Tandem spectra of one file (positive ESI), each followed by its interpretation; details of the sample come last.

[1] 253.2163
57.070 ... 100 C4H9+ (C12H20O2 lost) / 67.055 ... 45 C5H7+ (C11H22O2 lost) / 69.070 ... 45 C5H9+ (C11H20O2 lost) / 81.070 ... 64 C6H9+ (C10H20O2 lost) / 83.086 ... 30 C6H11+ (C10H18O2 lost) / 95.085 ... 81 C7H11+ (C9H18O2 lost) / 109.101 ... 71 C8H13+ (C8H16O2 lost) / 123.117 ... 25 C9H15+ (C7H14O2 lost) / 127.112 ... 54 C8H15O+ (C8H14O lost) / 217.195 ... 30 C16H25+ (2 H2O lost)
Identity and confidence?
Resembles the [M+H]+ spectrum of FA 18:1 (m/z 283.2632); the precursor differs by -C2H6. 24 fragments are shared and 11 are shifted. Likely C16H28O2, observed as [M+H]+. Treat the relationship as a lead only. Retention 392 s.

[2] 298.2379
57.070 ... 3 / 62.061 ... 3 / 70.065 ... 69 C4H8N+ / 71.086 ... 3 / 95.086 ... 6 C7H11+ / 109.101 ... 2 / 130.086 ... 100 C6H12NO2+ (C11H20O lost) / 238.217 ... 6 C15H28NO+ (C2H4O2 lost) / 240.269 ... 2 / 298.238 ... 12 C17H32NO3+ (precursor)
Identity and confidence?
Ion formula C17H32NO3+; adduct and structure open. Confidence 0.99. Retention 400 s.

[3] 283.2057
129.069 ... 8 C10H9+ (C10H18O lost) / 181.101 ... 9 C14H13+ (C6H14O lost) / 195.116 ... 10 C15H15+ (C5H12O lost) / 197.132 ... 7 C15H17+ (C5H10O lost) / 199.148 ... 12 C15H19+ (C5H8O lost) / 209.132 ... 8 C16H17+ (C4H10O lost) / 223.148 ... 12 C17H19+ (C3H8O lost) / 239.179 ... 7 C18H23+ (C2H4O lost) / 265.196 ... 32 C20H25+ (H2O lost) / 283.206 ... 100 C20H27O+ (precursor)
What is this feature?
Ion formula C20H27O+; adduct and structure open. Confidence 1.00. Retention 362 s.

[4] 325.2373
71.086 ... 29 / 81.070 ... 19 C6H9+ / 95.086 ... 19 C7H11+ / 99.080 ... 24 C6H11O+ / 109.065 ... 18 C7H9O+ / 165.127 ... 70 C11H17O+ (C8H16O3 lost) / 181.159 ... 20 C12H21O+ (C7H12O3 lost) / 261.221 ... 27 C18H29O+ (CH2O2 + H2O lost) / 289.216 ... 51 C19H29O2+ (2 H2O lost) / 307.227 ... 100 C19H31O3+ (H2O lost)
Best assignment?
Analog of FA 18:2;O; mass difference +27.9949, +CO. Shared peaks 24, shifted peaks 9. Formula C19H32O4, [M+H]+. The link is tentative. Retention 368 s.

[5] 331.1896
67.055 ... 12 C5H7+ / 81.070 ... 7 C6H9+ / 87.044 ... 9 C4H7O2+ / 91.054 ... 8 C7H7+ / 119.086 ... 7 C9H11+ / 131.086 ... 7 / 175.112 ... 7 C12H15O+ (C8H12O3 lost) / 201.127 ... 8 C14H17O+ (C6H10O3 lost) / 313.180 ... 11 C20H25O3+ (H2O lost) / 331.188 ... 100 C20H27O4+ (precursor)
What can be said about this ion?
Best ion formula, uncertain: C20H27O4+. Confidence 0.82. Retention 336 s.

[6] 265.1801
81.070 ... 17 C6H9+ (C10H16O3 lost) / 93.070 ... 18 C7H9+ (C9H16O3 lost) / 95.049 ... 54 C6H7O+ (C10H18O2 lost) / 95.086 ... 17 C7H11+ (C9H14O3 lost) / 121.101 ... 14 / 123.081 ... 40 C8H11O+ (C8H14O2 lost) / 163.112 ... 15 C11H15O+ (C5H10O2 lost) / 223.133 ... 14 C13H19O3+ (C3H6 lost) / 247.169 ... 22 C16H23O2+ (H2O lost) / 265.180 ... 100 C16H25O3+ (precursor)
What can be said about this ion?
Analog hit: FA 18:3;O2 | [M+H-H2O]+ | delta -28.0313 | -C2H4. (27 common, 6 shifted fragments) Ion formula C16H25O3+. The formula is firmer than the structure. Retention 454 s.

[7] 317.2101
71.086 ... 21 C5H11+ / 81.070 ... 14 C6H9+ / 91.054 ... 12 C7H7+ / 93.070 ... 12 C7H9+ / 99.081 ... 19 / 117.070 ... 12 C9H9+ / 131.086 ... 15 / 143.086 ... 11 C11H11+ (C9H18O3 lost) / 299.200 ... 33 C20H27O2+ (H2O lost) / 317.210 ... 100 C20H29O3+ (precursor)
Annotation?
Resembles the [M+H-H2O]+ spectrum of FA 20:4;O (m/z 303.2319); the precursor differs by +O -H2. 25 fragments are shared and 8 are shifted. That gives C20H29O3+. The scaffold is a hypothesis. Retention 365 s.

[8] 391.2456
62.894 ... 5 / 149.024 ... 16 C8H5O3+ / 175.853 ... 5 / 244.840 ... 6 / 291.093 ... 7 / 333.322 ... 7 / 350.948 ... 6 / 359.220 ... 8 C20H32NaO4+ (CH4O lost) / 373.235 ... 74 C21H34NaO4+ (H2O lost) / 391.245 ... 100 C21H36NaO5+ (precursor)
Annotation?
Likely formula C21H36O5 ([M+Na]+, ion C21H36NaO5+). Class: Fatty Acyls. Confidence 0.96. Retention 417 s.
Ranked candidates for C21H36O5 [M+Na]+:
- CCCCC(O)CC=CC1C(O)CC(=O)C1CCCCCCC(=O)OC: 0.10
- Carboprost, CCCCCC(C)(O)C=CC1C(O)CC(O)C1CC=CCCCC(=O)O: 0.09
- CCCC(C)(O)CC=CC1C(O)CC(=O)C1CCCCCCC(=O)OC: 0.04
- CCCCC(C)(O)CC=CC1C(O)CC(=O)C1CCCCCC(=O)OC: 0.03
- CCCCCC(O)C=CC1C(O)CC(=O)C1CCCCCCC(=O)OC: 0.03
- something else: 0.71

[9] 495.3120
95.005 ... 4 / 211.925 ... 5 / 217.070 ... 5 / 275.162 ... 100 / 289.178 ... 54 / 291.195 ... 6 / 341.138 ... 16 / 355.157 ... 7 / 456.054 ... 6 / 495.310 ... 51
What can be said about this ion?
Unknown. Retention 448 s.

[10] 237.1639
81.070 ... 11 C6H9+ (C12H12 lost) / 95.086 ... 11 C7H11+ (C11H10 lost) / 109.101 ... 10 C8H13+ (C10H8 lost) / 167.086 ... 11 C13H11+ (C5H10 lost) / 169.101 ... 13 C13H13+ (C5H8 lost) / 181.101 ... 29 C14H13+ (C4H8 lost) / 195.117 ... 25 C15H15+ (C3H6 lost) / 208.124 ... 14 C16H16+• / 209.132 ... 19 C16H17+ (C2H4 lost) / 237.164 ... 100 C18H21+ (precursor)
Which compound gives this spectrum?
Ion formula C18H21+; adduct and structure open. Confidence 1.00. Retention 354 s.

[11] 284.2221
57.070 ... 3 / 62.060 ... 11 C2H8NO+ / 70.065 ... 91 C4H8N+ / 71.086 ... 5 C5H11+ / 81.070 ... 4 / 85.101 ... 3 / 95.086 ... 2 / 130.086 ... 100 C6H12NO2+ (C10H18O lost) / 224.201 ... 9 C14H26NO+ (C2H4O2 lost) / 284.224 ... 9 C16H30NO3+ (precursor)
Best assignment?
Likely formula C16H29NO3 ([M+H]+, ion C16H30NO3+). Confidence 0.89. Retention 380 s.

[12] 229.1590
117.070 ... 11 C9H9+ (C7H12O lost) / 129.070 ... 10 C10H9+ (C6H12O lost) / 131.086 ... 20 / 145.101 ... 21 / 169.101 ... 15 C13H13+ (C3H8O lost) / 185.133 ... 16 C14H17+ (C2H4O lost) / 187.112 ... 11 C13H15O+ (C3H6 lost) / 201.164 ... 16 C15H21+ (CO lost) / 211.148 ... 21 C16H19+ (H2O lost) / 229.159 ... 100 C16H21O+ (precursor)
What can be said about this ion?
Ion formula C16H21O+; adduct and structure open. Confidence 1.00. Retention 343 s.

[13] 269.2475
69.070 ... 86 C5H9+ / 81.070 ... 82 C6H9+ (C11H24O2 lost) / 83.086 ... 93 C6H11+ (C11H22O2 lost) / 95.085 ... 78 C7H11+ (C10H22O2 lost) / 97.101 ... 75 C7H13+ (C10H20O2 lost) / 121.101 ... 56 / 135.117 ... 74 C10H15+ (C7H18O2 lost) / 149.132 ... 67 / 219.210 ... 100 C16H27+ (CH6O2 lost) / 237.221 ... 69 C16H29O+ (CH4O lost)
Identity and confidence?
Ion formula C17H33O2+; adduct and structure open. Class: Fatty Acyls. Confidence 1.00. Retention 437 s.
Ranked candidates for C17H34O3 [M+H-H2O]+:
- methyl 7-hydroxyhexadecanoate, CCCCCCCCCC(O)CCCCCC(=O)OC: 0.07
- methyl 10-hydroxyhexadecanoate, CCCCCCC(O)CCCCCCCCC(=O)OC: 0.07
- methyl 8-hydroxyhexadecanoate, CCCCCCCCC(O)CCCCCCC(=O)OC: 0.06
- methyl 6-hydroxyhexadecanoate, CCCCCCCCCCC(O)CCCCC(=O)OC: 0.05
- methyl 9-hydroxyhexadecanoate, CCCCCCCC(O)CCCCCCCC(=O)OC: 0.03
- something else: 0.72

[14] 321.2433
81.070 ... 11 C6H9+ / 109.101 ... 8 C8H13+ / 121.101 ... 8 / 123.081 ... 18 C8H11O+ (C12H22O2 lost) / 151.112 ... 23 C10H15O+ (C10H18O2 lost) / 179.143 ... 30 C12H19O+ (C8H14O2 lost) / 205.158 ... 6 C14H21O+ (C6H12O2 lost) / 265.180 ... 14 C16H25O3+ (C4H8 lost) / 303.233 ... 14 / 321.242 ... 100 C20H33O3+ (precursor)
What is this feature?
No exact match. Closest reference: FA 18:3;O ([M+H-H2O]+ 277.2162), shifted by +44.0262 (+C2H4O). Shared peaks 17, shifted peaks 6. That gives C20H33O3+. The formula is firmer than the structure. Retention 412 s.

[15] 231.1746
131.086 ... 11 / 133.101 ... 8 / 145.100 ... 7 / 147.080 ... 8 C10H11O+ (C6H12 lost) / 147.117 ... 12 C11H15+ (C5H8O lost) / 157.101 ... 7 C12H13+ (C4H10O lost) / 171.117 ... 11 C13H15+ (C3H8O lost) / 187.148 ... 7 C14H19+ (C2H4O lost) / 213.164 ... 46 C16H21+ (H2O lost) / 231.174 ... 100 C16H23O+ (precursor)
What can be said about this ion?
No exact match. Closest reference: 5-hydroxyculmorin, CC1(C)C(O)CCC2(C)C3C(O)CC2(C)C(O)C31 ([M+H-2H2O]+ 219.1743), shifted by +12.0000 (+C). 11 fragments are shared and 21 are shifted. Ion formula C16H23O+. The scaffold is a hypothesis. Retention 395 s.

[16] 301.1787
81.070 ... 54 C6H9+ / 93.070 ... 55 C7H9+ / 117.070 ... 85 C9H9+ (C10H16O3 lost) / 119.085 ... 54 C9H11+ (C10H14O3 lost) / 131.086 ... 100 / 133.101 ... 53 / 145.101 ... 86 / 159.117 ... 71 C12H15+ (C7H10O3 lost) / 173.132 ... 56 C13H17+ (C6H8O3 lost) / 283.206 ... 53
Identity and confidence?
Ion formula C19H25O3+; adduct and structure open. Confidence 0.99. Retention 357 s.

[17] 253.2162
67.055 ... 52 C5H7+ (C11H22O2 lost) / 69.070 ... 50 C5H9+ (C11H20O2 lost) / 81.070 ... 69 C6H9+ (C10H20O2 lost) / 83.086 ... 50 C6H11+ (C10H18O2 lost) / 95.086 ... 100 C7H11+ (C9H18O2 lost) / 109.101 ... 59 C8H13+ (C8H16O2 lost) / 119.086 ... 58 C9H11+ (C7H18O2 lost) / 121.102 ... 53 / 133.101 ... 64 / 217.194 ... 59
Which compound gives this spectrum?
Ion formula C16H29O2+; adduct and structure open. Confidence 1.00. Retention 354 s.

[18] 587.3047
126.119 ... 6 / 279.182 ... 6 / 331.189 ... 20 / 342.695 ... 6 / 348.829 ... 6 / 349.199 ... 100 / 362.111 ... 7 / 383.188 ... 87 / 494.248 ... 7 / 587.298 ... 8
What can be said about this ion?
Unknown. Retention 399 s.

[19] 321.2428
81.070 ... 7 C6H9+ / 93.070 ... 8 C7H9+ / 95.086 ... 13 C7H11+ / 109.101 ... 8 C8H13+ / 123.080 ... 19 C8H11O+ (C12H22O2 lost) / 151.112 ... 26 C10H15O+ (C10H18O2 lost) / 179.143 ... 45 C12H19O+ (C8H14O2 lost) / 265.180 ... 11 C16H25O3+ (C4H8 lost) / 303.231 ... 15 C20H31O2+ (H2O lost) / 321.242 ... 100 C20H33O3+ (precursor)
What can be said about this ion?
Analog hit: FA 18:4 | [M+H]+ | delta +44.0262 | +C2H4O. 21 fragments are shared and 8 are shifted. So [M+H]+ of C20H32O3. The scaffold is a hypothesis. Retention 365 s.

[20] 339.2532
95.086 ... 9 C7H11+ / 151.112 ... 23 C10H15O+ (C10H20O3 lost) / 179.143 ... 12 C12H19O+ (C8H16O3 lost) / 251.201 ... 9 / 265.180 ... 12 C16H25O3+ (C4H10O lost) / 265.253 ... 10 / 275.237 ... 15 C19H31O+ (CH2O2 + H2O lost) / 303.232 ... 38 C20H31O2+ (2 H2O lost) / 321.243 ... 100 C20H33O3+ (H2O lost) / 339.251 ... 11 C20H35O4+ (precursor)
Which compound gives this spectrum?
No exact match. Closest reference: FA 18:2;O ([M+H]+ 297.2424), shifted by +42.0106 (+C2H2O). (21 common, 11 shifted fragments) So [M+H]+ of C20H34O4. The formula is firmer than the structure. Retention 344 s.

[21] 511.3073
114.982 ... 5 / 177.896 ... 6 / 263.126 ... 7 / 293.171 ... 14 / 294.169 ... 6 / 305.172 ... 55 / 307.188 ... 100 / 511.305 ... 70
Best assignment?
Unknown. Retention 452 s.

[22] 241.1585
57.034 ... 13 C3H5O+ (C14H16 lost) / 129.070 ... 13 C10H9+ (C7H12O lost) / 155.086 ... 11 C12H11+ (C5H10O lost) / 157.101 ... 27 C12H13+ (C5H8O lost) / 169.101 ... 39 C13H13+ (C4H8O lost) / 171.117 ... 11 C13H15+ (C4H6O lost) / 181.101 ... 18 C14H13+ (C3H8O lost) / 197.132 ... 16 C15H17+ (C2H4O lost) / 223.148 ... 36 C17H19+ (H2O lost) / 241.159 ... 100 C17H21O+ (precursor)
Annotation?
Ion formula C17H21O+; adduct and structure open. Confidence 0.99. Retention 336 s.

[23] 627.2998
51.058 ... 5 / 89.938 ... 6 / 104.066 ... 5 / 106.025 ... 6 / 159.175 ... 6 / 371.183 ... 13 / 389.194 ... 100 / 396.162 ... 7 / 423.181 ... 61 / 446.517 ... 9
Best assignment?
No confident match or formula. Retention 394 s.

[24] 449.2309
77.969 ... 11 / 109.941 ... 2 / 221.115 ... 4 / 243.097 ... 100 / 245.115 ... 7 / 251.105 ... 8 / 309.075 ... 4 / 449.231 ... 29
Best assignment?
Not annotated. Retention 392 s.

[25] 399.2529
95.049 ... 9 C6H7O+ / 109.101 ... 100 C8H13+ / 119.085 ... 7 C9H11+ / 147.080 ... 6 C10H11O+ / 159.080 ... 10 C11H11O+ / 173.096 ... 18 C12H13O+ / 201.127 ... 11 C14H17O+ (C11H18O3 lost) / 229.122 ... 10 C15H17O2+ (C10H18O2 lost) / 341.171 ... 6 / 381.243 ... 14 C25H33O3+ (H2O lost)
Best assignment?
Ion formula C25H35O4+; adduct and structure open. Class: Prenol lipids. Confidence 1.00. Retention 352 s.

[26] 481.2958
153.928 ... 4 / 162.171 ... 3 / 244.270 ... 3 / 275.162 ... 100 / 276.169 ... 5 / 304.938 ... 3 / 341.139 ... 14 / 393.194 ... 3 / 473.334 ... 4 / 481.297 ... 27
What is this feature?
No annotation. Retention 435 s.

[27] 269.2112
67.055 ... 10 C5H7+ / 81.070 ... 15 C6H9+ (C10H20O3 lost) / 85.101 ... 11 C6H13+ (C10H16O3 lost) / 95.086 ... 15 C7H11+ (C9H18O3 lost) / 113.096 ... 11 C7H13O+ (C9H16O2 lost) / 141.091 ... 11 C8H13O2+ (C8H16O lost) / 141.127 ... 25 C9H17O+ (C7H12O2 lost) / 155.107 ... 100 C9H15O2+ (C7H14O lost) / 223.206 ... 14 C15H27O+ (CH2O2 lost) / 251.200 ... 10 C16H27O2+ (H2O lost)
What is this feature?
Ion formula C16H29O3+; adduct and structure open. Confidence 0.99. Retention 368 s.

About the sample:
Source given for the study: environmental samples
Instrument: Q Exactive
Study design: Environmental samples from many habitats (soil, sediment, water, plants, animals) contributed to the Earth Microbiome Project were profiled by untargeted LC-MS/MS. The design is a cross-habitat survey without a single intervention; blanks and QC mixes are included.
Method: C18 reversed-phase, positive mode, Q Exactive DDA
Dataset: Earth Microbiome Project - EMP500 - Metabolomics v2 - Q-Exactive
